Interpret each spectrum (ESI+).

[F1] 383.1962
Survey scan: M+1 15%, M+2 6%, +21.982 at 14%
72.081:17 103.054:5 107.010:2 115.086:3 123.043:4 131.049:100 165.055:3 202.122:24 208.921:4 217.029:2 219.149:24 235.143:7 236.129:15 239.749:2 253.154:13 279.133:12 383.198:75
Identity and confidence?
Ion C22H27N2O4+, likely [M+H]+ of C22H26N2O4; structure open. Confidence 0.97. RT 735 s. CE 30.
Ranked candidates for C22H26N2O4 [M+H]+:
O=C(C=Cc1ccccc1)NCCCCNC(=O)CCc1ccc(O)c(O)c1 (in silico) (0.19)
not listed (0.81)
Fragment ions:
383.198: C22H27N2O4+ (precursor)
279.133: C14H19N2O4+
253.154: C13H21N2O3+
236.129: C13H18NO3+
235.143: C13H19N2O2+
219.149: C13H19N2O+
202.122: C13H16NO+
131.049: C9H7O+
103.054: C8H7+
72.081: C4H10N+

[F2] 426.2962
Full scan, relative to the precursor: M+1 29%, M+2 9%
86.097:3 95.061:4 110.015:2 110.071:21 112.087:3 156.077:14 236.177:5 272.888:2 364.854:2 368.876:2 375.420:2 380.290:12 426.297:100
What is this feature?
Ion C22H40N3O5+, likely [M+H]+ of C22H39N3O5; structure open. Confidence 0.84. RT 736 s. CE 30.
Ranked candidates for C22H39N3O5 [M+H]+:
O=C(CCCCCCCCC(O)CCCCCCO)NC(Cc1cnc[nH]1)C(=O)O (in silico) (0.11)
O=C(CC(O)CCCCCCCCCCCCCO)NC(Cc1c[nH]cn1)C(=O)O (in silico) (0.06)
not listed (0.83)
Fragment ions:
426.297: C22H40N3O5+ (precursor)
380.290: C21H38N3O3+ loss of CH2O2
236.177: C15H24O2+•
156.077: C6H10N3O2+
112.087: C5H10N3+
110.071: C5H8N3+
95.061: C5H7N2+
86.097: C5H12N+

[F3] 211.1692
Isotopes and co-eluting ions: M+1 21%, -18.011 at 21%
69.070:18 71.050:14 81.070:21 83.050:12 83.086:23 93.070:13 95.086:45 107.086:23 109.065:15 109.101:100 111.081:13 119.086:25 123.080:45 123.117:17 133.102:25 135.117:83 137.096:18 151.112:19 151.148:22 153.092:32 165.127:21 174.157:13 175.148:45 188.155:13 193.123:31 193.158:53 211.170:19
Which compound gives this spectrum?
Ion C13H23O2+, likely [M+H]+ of C13H22O2; structure open. Confidence 0.80. RT 738 s. CE 30.
Fragment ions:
211.170: C13H23O2+ (precursor)
193.158: C13H21O+ loss of H2O
175.148: C13H19+ loss of 2 H2O
165.127: C11H17O+ loss of C2H6O
153.092: C9H13O2+ loss of C4H10
151.148: C11H19+ loss of C2H4O2
151.112: C10H15O+ loss of C3H8O
137.096: C9H13O+ loss of C4H10O
135.117: C10H15+ loss of C3H8O2
133.102: C10H13+ loss of C3H10O2
123.117: C9H15+ loss of C4H8O2
123.080: C8H11O+ loss of C5H12O
111.081: C7H11O+
109.101: C8H13+
109.065: C7H9O+
107.086: C8H11+
95.086: C7H11+
93.070: C7H9+
83.086: C6H11+
83.050: C5H7O+
81.070: C6H9+
71.050: C4H7O+
69.070: C5H9+

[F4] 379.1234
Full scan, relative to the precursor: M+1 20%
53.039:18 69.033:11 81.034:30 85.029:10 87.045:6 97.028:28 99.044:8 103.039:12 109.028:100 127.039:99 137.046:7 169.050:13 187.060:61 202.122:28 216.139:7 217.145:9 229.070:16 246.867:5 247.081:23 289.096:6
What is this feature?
Ion formula C15H23O11+; adduct and structure open. Confidence 1.00. RT 738 s. CE 30.
Fragment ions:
247.081: C10H15O7+
229.070: C10H13O6+
187.060: C8H11O5+
169.050: C8H9O4+
127.039: C6H7O3+
109.028: C6H5O2+
103.039: C4H7O3+
99.044: C5H7O2+
97.028: C5H5O2+
87.045: C4H7O2+
85.029: C4H5O2+
81.034: C5H5O+
69.033: C4H5O+
53.039: C4H5+

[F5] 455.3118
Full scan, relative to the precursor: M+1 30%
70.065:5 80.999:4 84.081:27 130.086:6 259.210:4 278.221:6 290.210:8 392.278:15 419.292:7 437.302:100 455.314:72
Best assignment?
Ion C24H43N2O6+, likely [M+H]+ of C24H42N2O6; structure open. Confidence 0.70. RT 739 s. CE 30.
Fragment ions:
455.314: C24H43N2O6+ (precursor)
437.302: C24H41N2O5+ loss of H2O
419.292: C24H39N2O4+ loss of 2 H2O
130.086: C6H12NO2+
84.081: C5H10N+
70.065: C4H8N+

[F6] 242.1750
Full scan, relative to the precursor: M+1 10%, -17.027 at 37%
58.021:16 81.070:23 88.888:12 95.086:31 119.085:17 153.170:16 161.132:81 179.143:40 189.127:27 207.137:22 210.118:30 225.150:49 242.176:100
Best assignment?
Ion formula C13H24NO3+; adduct and structure open. Confidence 1.00. RT 740 s. CE 30.
Fragment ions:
242.176: C13H24NO3+ (precursor)
225.150: C13H21O3+ loss of NH3
207.137: C13H19O2+ loss of H2O + NH3
189.127: C13H17O+ loss of 2 H2O + NH3
179.143: C12H19O+ loss of CH5NO2
161.132: C12H17+ loss of CH7NO3
119.085: C9H11+
95.086: C7H11+
81.070: C6H9+

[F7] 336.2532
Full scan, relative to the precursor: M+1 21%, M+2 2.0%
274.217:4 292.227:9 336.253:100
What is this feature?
Ion formula C20H34NO3+; adduct and structure open. Confidence 0.99. RT 740 s. CE 30.
Fragment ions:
336.253: C20H34NO3+ (precursor)
292.227: C18H30NO2+ loss of C2H4O
274.217: C18H28NO+ loss of C2H6O2

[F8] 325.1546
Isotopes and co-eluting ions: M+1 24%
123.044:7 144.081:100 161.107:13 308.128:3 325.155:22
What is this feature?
Ion C19H21N2O3+, likely [M+H]+ of C19H20N2O3; structure open. Class: Indoles and derivatives. Confidence 1.00. RT 740 s. CE 30.
Ranked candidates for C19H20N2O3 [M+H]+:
O=C(CCc1ccc(O)c(O)c1)NCCc1c[nH]c2ccccc12 (in silico) (0.22)
not listed (0.78)
Fragment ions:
325.155: C19H21N2O3+ (precursor)
161.107: C10H13N2+
144.081: C10H10N+
123.044: C7H7O2+

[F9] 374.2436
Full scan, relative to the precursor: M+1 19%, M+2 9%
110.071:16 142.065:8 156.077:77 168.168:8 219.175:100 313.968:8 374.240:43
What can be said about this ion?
Ion C21H32N3O3+, likely [M+H]+ of C21H31N3O3; structure open. Class: Carboxylic acids and derivatives. Confidence 0.97. RT 740 s. CE 30.
Ranked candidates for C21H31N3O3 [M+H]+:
CC(C)(C)c1cc(CNC(Cc2cnc[nH]2)C(=O)O)cc(C(C)(C)C)c1O (in silico) (0.20)
not listed (0.80)
Fragment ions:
374.240: C21H32N3O3+ (precursor)
219.175: C15H23O+
156.077: C6H10N3O2+
142.065: C10H8N+
110.071: C5H8N3+

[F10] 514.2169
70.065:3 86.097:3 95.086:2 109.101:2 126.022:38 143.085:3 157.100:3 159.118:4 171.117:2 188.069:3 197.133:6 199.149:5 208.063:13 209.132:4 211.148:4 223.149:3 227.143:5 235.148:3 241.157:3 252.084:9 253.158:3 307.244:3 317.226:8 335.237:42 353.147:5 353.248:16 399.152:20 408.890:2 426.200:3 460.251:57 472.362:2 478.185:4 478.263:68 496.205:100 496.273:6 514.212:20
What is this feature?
Ion C24H33N3NaO8+, likely [M+Na]+ of C24H33N3O8; structure open. Class: Carboxylic acids and derivatives. This ion alone may not settle the call. Confidence 0.92. RT 740 s. CE 30.
Fragment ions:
514.212: C24H33N3NaO8+ (precursor)
496.205: C24H31N3NaO7+ loss of H2O
399.152: C19H24N2NaO6+
353.147: C18H22N2NaO4+
335.237: C22H29N3+•
252.084: C10H15NNaO5+
227.143: C16H19O+
211.148: C16H19+
208.063: C13H8N2O+•
199.149: C15H19+
197.133: C15H17+

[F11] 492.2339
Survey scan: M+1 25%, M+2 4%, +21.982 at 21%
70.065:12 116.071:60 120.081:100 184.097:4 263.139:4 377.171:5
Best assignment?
Ion C24H34N3O8+, likely [M+H]+ of C24H33N3O8; structure open. Class: Carboxylic acids and derivatives. Confidence 0.99. RT 741 s. CE 30.
Fragment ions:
377.171: C19H25N2O6+
184.097: C9H14NO3+
120.081: C8H10N+
116.071: C5H10NO2+
70.065: C4H8N+

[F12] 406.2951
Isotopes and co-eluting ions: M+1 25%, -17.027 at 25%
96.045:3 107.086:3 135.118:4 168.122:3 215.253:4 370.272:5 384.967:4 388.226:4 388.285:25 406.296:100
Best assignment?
Ion formula C24H40NO4+; adduct and structure open. Confidence 0.97. RT 741 s. CE 30.
Ranked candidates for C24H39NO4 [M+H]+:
CC(CCC(=O)O)C1CCC2C3NC(=O)CC4CC(O)CCC4(C)C3CCC12C (0.12)
CC(CCC(=O)O)C1CCC2C3C(=NO)CC4CC(O)CCC4(C)C3CCC12C (0.05)
CC(CCC(=O)O)C1CCC2C3CCC4CC(O)CCC4(C)C3CC(=O)NC12C (0.05)
not listed (0.78)
Fragment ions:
406.296: C24H40NO4+ (precursor)
388.285: C24H38NO3+ loss of H2O
107.086: C8H11+
96.045: C5H6NO+

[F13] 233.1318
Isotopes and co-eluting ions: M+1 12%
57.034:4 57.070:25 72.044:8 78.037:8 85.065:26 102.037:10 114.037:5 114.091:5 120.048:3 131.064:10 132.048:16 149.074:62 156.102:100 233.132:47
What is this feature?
Ion C10H21N2O2S+, likely [M+H]+ of C10H20N2O2S; structure open. Class: Carboxylic acids and derivatives. Confidence 0.99. RT 742 s. CE 30.
Ranked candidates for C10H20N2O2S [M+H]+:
CCC(C)C(=O)NCCC(=O)NCCS (in silico) (0.15)
not listed (0.85)
Fragment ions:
233.132: C10H21N2O2S+ (precursor)
156.102: C8H14NO2+ loss of C2H7NS
149.074: C5H13N2OS+ loss of C5H8O
132.048: C5H10NOS+
131.064: C5H11N2S+
114.091: C6H12NO+
114.037: C5H8NS+
102.037: C4H8NS+
85.065: C5H9O+
78.037: C2H8NS+
72.044: C3H6NO+
57.070: C4H9+
57.034: C3H5O+

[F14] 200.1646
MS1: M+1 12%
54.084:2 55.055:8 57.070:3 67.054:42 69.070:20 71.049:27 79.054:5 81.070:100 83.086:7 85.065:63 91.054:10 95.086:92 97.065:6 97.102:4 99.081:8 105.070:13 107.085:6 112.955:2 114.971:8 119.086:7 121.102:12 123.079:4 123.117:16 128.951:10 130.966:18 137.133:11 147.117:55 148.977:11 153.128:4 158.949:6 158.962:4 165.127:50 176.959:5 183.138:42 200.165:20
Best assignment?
Ion formula C11H22NO2+; adduct and structure open. Confidence 0.98. RT 742 s. CE 30.
Fragment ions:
200.165: C11H22NO2+ (precursor)
183.138: C11H19O2+ loss of NH3
165.127: C11H17O+ loss of H2O + NH3
147.117: C11H15+ loss of 2 H2O + NH3
137.133: C10H17+ loss of CH5NO2
123.117: C9H15+ loss of C2H7NO2
121.102: C9H13+ loss of C2H9NO2
119.086: C9H11+ loss of C2H11NO2
107.085: C8H11+ loss of C3H11NO2
105.070: C8H9+ loss of C3H13NO2
99.081: C6H11O+
97.065: C6H9O+
95.086: C7H11+
91.054: C7H7+
85.065: C5H9O+
83.086: C6H11+
81.070: C6H9+
79.054: C6H7+
71.049: C4H7O+
69.070: C5H9+
67.054: C5H7+
55.055: C4H7+

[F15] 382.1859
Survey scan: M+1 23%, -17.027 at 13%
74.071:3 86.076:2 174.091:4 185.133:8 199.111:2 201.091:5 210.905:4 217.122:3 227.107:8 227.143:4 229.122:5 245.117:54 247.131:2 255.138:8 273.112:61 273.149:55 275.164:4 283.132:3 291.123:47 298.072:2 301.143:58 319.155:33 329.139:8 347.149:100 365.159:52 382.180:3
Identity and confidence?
Ion C19H28NO7+, likely [M+NH4]+ of C19H24O7; structure open. Confidence 0.98. RT 744 s. CE 30.
Fragment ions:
365.159: C19H25O7+ loss of NH3
347.149: C19H23O6+ loss of H2O + NH3
329.139: C19H21O5+ loss of 2 H2O + NH3
319.155: C18H23O5+ loss of CH5NO2
301.143: C18H21O4+ loss of CH7NO3
291.123: C16H19O5+ loss of C3H9NO2
275.164: C17H23O3+
273.149: C17H21O3+
273.112: C16H17O4+
255.138: C17H19O2+
245.117: C15H17O3+
229.122: C15H17O2+
227.143: C16H19O+
201.091: C13H13O2+
185.133: C14H17+

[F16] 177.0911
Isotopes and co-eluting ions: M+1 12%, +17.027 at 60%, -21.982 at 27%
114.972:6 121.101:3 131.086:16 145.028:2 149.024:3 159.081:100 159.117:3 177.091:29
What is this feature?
Ion formula C11H13O2+; adduct and structure open. Confidence 1.00. RT 745 s. CE 30.
Fragment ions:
177.091: C11H13O2+ (precursor)
159.081: C11H11O+ loss of H2O
131.086: C10H11+ loss of CH2O2

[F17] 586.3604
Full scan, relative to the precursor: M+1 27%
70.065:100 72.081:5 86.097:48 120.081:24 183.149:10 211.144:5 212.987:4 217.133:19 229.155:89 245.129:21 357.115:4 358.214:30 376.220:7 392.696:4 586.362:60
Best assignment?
Ion C31H48N5O6+, likely [M+H]+ of C31H47N5O6; structure open. Class: Polypeptides. Confidence 0.99. RT 746 s. CE 30.
Fragment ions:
586.362: C31H48N5O6+ (precursor)
376.220: C15H30N5O6+
358.214: C20H28N3O3+
245.129: C14H17N2O2+
229.155: C11H21N2O3+
217.133: C13H17N2O+
211.144: C11H19N2O2+
183.149: C10H19N2O+
120.081: C8H10N+
86.097: C5H12N+
72.081: C4H10N+
70.065: C4H8N+

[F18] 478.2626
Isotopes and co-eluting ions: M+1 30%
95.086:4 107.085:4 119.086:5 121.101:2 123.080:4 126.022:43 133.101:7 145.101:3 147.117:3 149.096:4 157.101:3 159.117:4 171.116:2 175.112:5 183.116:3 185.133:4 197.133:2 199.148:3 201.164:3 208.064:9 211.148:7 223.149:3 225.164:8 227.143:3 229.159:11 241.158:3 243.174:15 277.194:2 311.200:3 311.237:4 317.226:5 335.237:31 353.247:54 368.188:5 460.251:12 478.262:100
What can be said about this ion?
Ion formula C26H40NO5S+; adduct and structure open. Possibly formed in the source. Confidence 0.99. RT 746 s. CE 30.
Fragment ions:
478.262: C26H40NO5S+ (precursor)
460.251: C26H38NO4S+ loss of H2O
368.188: C19H30NO4S+
353.247: C24H33O2+
335.237: C24H31O+
317.226: C24H29+
311.237: C22H31O+
311.200: C21H27O2+
243.174: C17H23O+
241.158: C17H21O+
229.159: C16H21O+
227.143: C16H19O+
225.164: C17H21+
223.149: C17H19+
211.148: C16H19+
208.064: C7H14NO4S+
201.164: C15H21+
199.148: C15H19+
197.133: C15H17+
185.133: C14H17+
183.116: C14H15+
175.112: C12H15O+
171.116: C13H15+
159.117: C12H15+
157.101: C12H13+
149.096: C10H13O+
147.117: C11H15+
145.101: C11H13+
133.101: C10H13+
126.022: C2H8NO3S+
123.080: C8H11O+
121.101: C9H13+
119.086: C9H11+
107.085: C8H11+
95.086: C7H11+

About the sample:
Mass spectrometer: Thermo Q Exactive Orbitrap
Preparation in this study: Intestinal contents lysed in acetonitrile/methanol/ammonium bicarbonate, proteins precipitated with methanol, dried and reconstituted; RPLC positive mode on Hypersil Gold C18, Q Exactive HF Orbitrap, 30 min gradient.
Run type: pooled QC
This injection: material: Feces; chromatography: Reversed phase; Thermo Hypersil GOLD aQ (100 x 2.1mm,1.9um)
Title: An anaerobic pathogen operates oxidative metabolism to colonize the inflamed intestine
